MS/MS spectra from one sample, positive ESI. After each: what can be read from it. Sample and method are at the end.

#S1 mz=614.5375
245.2255 = 13.95 C18H29+
263.2368 = 24.68 C18H31O+
281.2472 = 100.00 C18H33O2+
299.2580 = 26.46 C18H35O3+
317.2684 = 72.02 C18H37O4+
561.4887 = 11.66 C36H65O4+
579.4971 = 34.74 C36H67O5+
597.5085 = 34.79 C36H69O6+
614.5349 = 32.91 C36H72NO6+ precursor
Assignment: Ion C36H72NO6+, likely [M+NH4]+ of C36H68O6; structure open. It comes off at 2.9 min.

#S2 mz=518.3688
159.0651 = 51.46 C7H11O4+
265.2525 = 5.21 C18H33O+
381.3012 = 100.00
441.3203 = 31.18 C25H45O6+
483.3817 = 9.09
501.3424 = 13.49 C27H49O8+
518.3694 = 67.48 C27H52NO8+ precursor
Assignment: The ion is C27H52NO8+. It comes off at 3.0 min.

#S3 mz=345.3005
57.0713 = 4.28
71.0862 = 3.82
95.0855 = 4.03 C7H11+
109.1001 = 3.14
253.2531 = 22.49 C17H33O+
271.2643 = 5.58 C17H35O2+
285.1674 = 8.43
327.2905 = 100.00 C20H39O3+
328.0852 = 7.95
345.2982 = 36.77 C20H41O4+ precursor
Assignment: The ion is C20H41O4+. Likely class: Glycerolipids. It comes off at 3.1 min.

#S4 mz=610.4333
151.0742 = 29.57 C9H11O2+
417.3722 = 72.95 C28H49O2+
441.3705 = 3.40 C30H49O2+
482.3745 = 11.46 C32H50O3+•
557.3859 = 24.41 C34H53O6+
575.4745 = 3.03
593.3765 = 7.32
593.4648 = 2.43
610.4321 = 100.00 C34H60NO8+ precursor
Assignment: Ion C34H60NO8+, likely [M+NH4]+ of C34H56O8; structure open. Likely class: Prenol lipids. It comes off at 3.1 min.
Structure candidates for C34H56O8 [M+NH4]+, most likely first: Cc1c(OC2OC(C(=O)O)C(O)C(O)C2O)cc2c(c1C)OC(C)(CCCC(C)CCCC(C)CCCC(C)C)CC2 (in silico) 0.19 | not listed 0.81

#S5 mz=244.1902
55.0552 = 20.50
69.0709 = 9.47
83.0843 = 11.57 C6H11+
97.1009 = 14.58 C7H13+
121.1023 = 17.10
123.1235 = 9.48
125.0967 = 10.63 C8H13O+
135.1158 = 8.83 C10H15+
145.0968 = 8.83
163.1455 = 31.71
180.1694 = 12.57
181.1577 = 47.31 C12H21O+
198.1817 = 17.38
208.1693 = 32.59 C13H22NO+
209.1535 = 9.62 C13H21O2+
226.1790 = 54.30 C13H24NO2+
227.1641 = 67.29 C13H23O3+
244.1889 = 100.00 C13H26NO3+ precursor
Assignment: The ion is C13H26NO3+. It comes off at 3.2 min.
Structure candidates for C13H25NO3 [M+H]+, most likely first: 13-amino-13-oxotridecanoic acid, NC(=O)CCCCCCCCCCCC(=O)O (in silico) 0.11 | not listed 0.89

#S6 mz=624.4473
165.0905 = 35.16 C10H13O2+
431.3898 = 100.00 C29H51O2+
607.4230 = 14.07 C35H59O8+
624.4479 = 84.03 C35H62NO8+ precursor
Assignment: Ion C35H62NO8+, likely [M+NH4]+ of C35H58O8; structure open. Likely class: Prenol lipids. It comes off at 3.3 min.
Structure candidates for C35H58O8 [M+NH4]+, most likely first: Cc1c(C)c2c(c(C)c1OC1OC(C(=O)O)C(O)C(O)C1O)CCC(C)(CCCC(C)CCCC(C)CCCC(C)C)O2 (in silico) 0.23 | not listed 0.77

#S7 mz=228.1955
55.0551 = 8.65 C4H7+
67.0550 = 19.42 C5H7+
69.0694 = 6.03 C5H9+
81.0686 = 12.50 C6H9+
83.0850 = 10.55 C6H11+
95.0852 = 31.76 C7H11+
97.1011 = 8.26 C7H13+
107.0854 = 7.14 C8H11+
109.0988 = 16.80
119.0838 = 8.24
133.1006 = 11.68 C10H13+
147.1174 = 7.47 C11H15+
175.1465 = 46.04 C13H19+
193.1604 = 31.52
211.0996 = 6.02
211.1679 = 13.16 C13H23O2+
211.1830 = 7.87
228.1949 = 100.00 C13H26NO2+ precursor
Assignment: The ion is C13H26NO2+. Likely class: Fatty Acyls. It comes off at 3.3 min.

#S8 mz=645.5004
133.0821 = 0.95
184.0730 = 17.00 C5H15NO4P+
255.1192 = 0.99
301.1392 = 1.61
367.2003 = 0.99 C15H32N2O6P+
367.2448 = 0.86
460.2780 = 2.07 C23H43NO6P+
469.3695 = 0.89
482.3880 = 0.91
490.4659 = 1.91
585.1796 = 1.00
585.3042 = 0.83
585.4119 = 1.00
610.4612 = 3.57 C35H65NO5P+
627.4976 = 1.04
628.4509 = 1.73
628.4938 = 3.45
645.4982 = 100.00 C35H70N2O6P+ precursor
Assignment: Fragments are those of a sphingomyelin. Mass fits SM 30:2;O2, C35H69N2O6P, as [M+H]+. Only the total of carbons and double bonds is known. It comes off at 3.7 min.

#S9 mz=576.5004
149.0222 = 3.86
279.1571 = 3.63
279.2301 = 43.68 C18H31O2+
280.1620 = 6.25
523.4382 = 6.96
541.4612 = 14.32 C36H61O3+
559.4722 = 100.00 C36H63O4+
576.4945 = 91.16 C36H66NO4+ precursor
Assignment: Ion C36H66NO4+, likely [M+NH4]+ of C36H62O4; structure open. It comes off at 3.8 min.

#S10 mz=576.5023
279.2316 = 52.29 C18H31O2+
447.3461 = 3.41
523.4519 = 5.51 C36H59O2+
541.4625 = 13.43 C36H61O3+
559.4722 = 90.62 C36H63O4+
576.4966 = 100.00 C36H66NO4+ precursor
Assignment: Ion C36H66NO4+, likely [M+NH4]+ of C36H62O4; structure open. Likely class: Fatty Acyls. It comes off at 4.2 min.

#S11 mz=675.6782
184.0728 = 4.01
303.3039 = 5.36 C22H39+
321.3140 = 12.23 C22H41O+
338.3412 = 100.00 C22H44NO+
675.6766 = 44.60 C44H87N2O2+ precursor
Assignment: The ion is C44H87N2O2+. Likely class: Fatty Acyls. It comes off at 4.5 min.

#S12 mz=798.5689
149.0222 = 4.16 C8H5O3+
184.0720 = 20.17 C5H15NO4P+
391.2845 = 20.48 C24H39O4+
780.5533 = 100.00 C44H79NO8P+
798.5643 = 72.61 C44H81NO9P+ precursor
Assignment: Ion C44H81NO9P+, likely [M+H]+ of C44H80NO9P; structure open. Likely class: Glycerophospholipids. It comes off at 4.5 min.

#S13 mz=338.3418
55.0570 = 2.00
57.0721 = 2.14
69.0715 = 3.41
81.0697 = 2.24 C6H9+
83.0855 = 3.38 C6H11+
95.0854 = 2.30 C7H11+
97.1009 = 3.57 C7H13+
109.1001 = 1.83 C8H13+
111.1158 = 1.58 C8H15+
121.0999 = 2.95 C9H13+
135.1159 = 4.04 C10H15+
149.1316 = 3.23 C11H17+
163.1487 = 1.97 C12H19+
268.2636 = 1.68 C17H34NO+
282.2804 = 1.80
303.3040 = 14.72 C22H39+
321.3163 = 23.49 C22H41O+
338.3424 = 100.00 C22H44NO+ precursor
Assignment: The ion is C22H44NO+. Likely class: Fatty Acyls. It comes off at 4.5 min.

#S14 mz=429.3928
59.0612 = 6.63
67.0547 = 7.95 C5H7+
109.1003 = 46.94 C8H13+
127.1115 = 10.47 C8H15O+
165.0947 = 3.20
179.9911 = 3.04
267.2623 = 10.07
393.3726 = 42.97 C26H49O2+
411.3839 = 100.00 C26H51O3+
412.2234 = 5.18
412.3882 = 4.61
Assignment: Ion C26H53O4+, likely [M+H]+ of C26H52O4; structure open. Likely class: Fatty Acyls. It comes off at 4.6 min.

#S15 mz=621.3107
215.1425 = 2.51 C15H19O+
223.0517 = 8.38 C11H12O3P+
271.2057 = 6.18 C19H27O+
279.1149 = 8.15
335.1781 = 9.03
397.0610 = 2.86 C17H19O7P2+
433.1551 = 2.85 C19H31O7P2+
453.1244 = 13.79 C21H27O7P2+
509.1868 = 43.95 C25H35O7P2+
565.2495 = 29.54 C29H43O7P2+
621.3113 = 100.00 C33H51O7P2+ precursor
Assignment: Ion C33H51O7P2+, likely [M+H]+ of C33H50O7P2; structure open. Likely class: Benzene and substituted derivatives. It comes off at 4.8 min.
Structure candidates for C33H50O7P2 [M+H]+, most likely first: CC(C)(C)c1ccc(OP2OCC3(CO2)COP(=O)(Oc2ccc(C(C)(C)C)cc2C(C)(C)C)OC3)c(C(C)(C)C)c1 0.30 | CC(C)(C)c1ccc(OP2(=O)OCC3(CO2)COP(=O)(c2ccc(C(C)(C)C)cc2C(C)(C)C)OC3)c(C(C)(C)C)c1 (in silico) 0.04 | not listed 0.66

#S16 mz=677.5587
184.0727 = 38.16 C5H15NO4P+
617.1824 = 1.88
677.5611 = 100.00 C37H78N2O6P+ precursor
Assignment: Ion C37H78N2O6P+, likely [M+H]+ of C37H77N2O6P; structure open. Likely class: Sphingolipids. It comes off at 5.4 min.

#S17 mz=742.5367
149.0221 = 4.09 C8H5O3+
184.0728 = 13.94 C5H15NO4P+
205.0849 = 3.20 C12H13O3+
279.1576 = 8.17 C16H23O4+
352.3612 = 1.83
429.3696 = 13.28 C29H49O2+
447.3512 = 2.60
464.4089 = 1.29 C29H54NO3+
558.4858 = 0.93 C36H64NO3+
559.4868 = 1.72
559.5073 = 1.73 C37H67O3+
683.4905 = 4.07 C38H70NO7P+•
689.5591 = 1.37
725.5410 = 1.06
730.5385 = 2.19
731.5444 = 1.18
732.5449 = 1.36
742.5413 = 100.00 C41H77NO8P+ precursor
Assignment: The ion is C41H77NO8P+. Likely class: Glycerophospholipids. It comes off at 5.4 min.

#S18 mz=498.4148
137.0959 = 4.16 C9H13O+
165.0897 = 81.20 C10H13O2+
193.0863 = 18.65 C11H13O3+
211.0950 = 30.71 C11H15O4+
372.9704 = 4.90
463.3780 = 100.00 C29H51O4+
463.4428 = 3.20
481.3885 = 3.34
481.4066 = 3.26
498.4144 = 40.82 C29H56NO5+ precursor
Assignment: Ion C29H56NO5+, likely [M+NH4]+ of C29H52O5; structure open. It comes off at 5.5 min.

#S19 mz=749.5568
184.0724 = 1.63
566.4930 = 14.11
690.4802 = 26.93 C38H70NNaO6P+
691.5751 = 1.00
749.5572 = 100.00 C41H79N2NaO6P+ precursor
Assignment: Ion C41H79N2NaO6P+, likely [M+Na]+ of C41H79N2O6P; structure open. Likely class: Sphingolipids. It comes off at 5.5 min.

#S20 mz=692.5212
184.0723 = 19.35 C5H15NO4P+
186.0735 = 0.78
301.1426 = 8.31 C18H21O4+
302.1440 = 4.48
413.2671 = 13.78 C19H42O7P+
414.2711 = 24.01
692.5244 = 100.00 C37H75NO8P+ precursor
Assignment: phosphatidylcholine; PC 29:0; C37H74NO8P; [M+H]+. It comes off at 5.5 min.

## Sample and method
Run type: pooled QC
Method: QTOF positive mode
Study: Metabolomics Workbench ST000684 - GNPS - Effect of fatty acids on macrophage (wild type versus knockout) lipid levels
